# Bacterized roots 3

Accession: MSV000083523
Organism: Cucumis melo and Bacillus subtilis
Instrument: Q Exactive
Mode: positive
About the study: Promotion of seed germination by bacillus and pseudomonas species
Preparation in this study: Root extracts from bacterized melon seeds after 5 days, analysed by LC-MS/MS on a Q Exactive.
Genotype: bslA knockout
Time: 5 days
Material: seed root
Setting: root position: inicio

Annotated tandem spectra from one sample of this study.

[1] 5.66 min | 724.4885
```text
79.0544 181 "C6H7+"
81.0700 222 "C6H9+"
91.0541 106 "C7H7+"
93.0698 354 "C7H9+"
95.0855 191 "C7H11+"
97.0645 23
105.0697 92 "C8H9+"
107.0854 188 "C8H11+"
109.1012 75 "C8H13+"
112.9996 35
119.0852 130 "C9H11+"
121.1010 192 "C9H13+"
131.0849 89 "C10H11+"
133.1008 89 "C10H13+"
135.1166 155 "C10H15+"
145.1015 28
147.1165 42 "C11H15+"
149.1322 69 "C11H17+"
159.1168 33
161.1326 78 "C12H17+"
169.0259 90
173.1326 30
261.2210 41 "C18H29O+"
317.2458 64
335.2576 23
335.7123 20
447.3448 23
595.4709 1000
```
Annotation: Ion formula C38H72NNaO8P+; adduct and structure open. Another ion of the same compound would help confirm this. Confidence 0.93.

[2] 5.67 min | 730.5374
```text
81.0700 145 "C6H9+"
83.0048 23
83.0854 38
86.0965 92 "C5H12N+"
93.0698 26
95.0854 198 "C7H11+"
97.1012 34
107.0854 27
109.1012 106 "C8H13+"
112.9991 25
121.1009 43 "C9H13+"
124.9997 112 "C2H6O4P+"
156.8655 22
169.0262 55 "C4H10O5P+"
184.0730 1000 "C5H15NO4P+"
208.0851 21
488.0731 25
575.4967 476
603.5331 380 "C39H71O4+"
```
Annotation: phosphatidylcholine; PC 32:2; C40H76NO8P; [M+H]+.

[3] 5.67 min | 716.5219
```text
79.0544 103 "C6H7+"
81.0699 216 "C6H9+"
83.0855 110 "C6H11+"
85.1012 129 "C6H13+"
91.0542 33
93.0699 127 "C7H9+"
95.0855 306 "C7H11+"
97.1012 34
105.0697 22
107.0855 104 "C8H11+"
109.1010 137 "C8H13+"
112.9998 65 "CH6O4P+"
119.0856 61 "C9H11+"
121.1010 131 "C9H13+"
123.1168 74 "C9H15+"
133.1008 35
135.1164 70 "C10H15+"
147.1164 26
149.1324 23
169.0258 213 "C4H10O5P+"
173.1330 20
239.2381 31
313.2732 84 "C19H37O3+"
573.4872 1000 "C37H65O4+"
575.5023 250 "C37H67O4+"
587.4990 56 "C38H67O4+"
```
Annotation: Ion formula C39H75NO8P+; adduct and structure open. Likely class: Glycerophospholipids. Confidence 1.00.
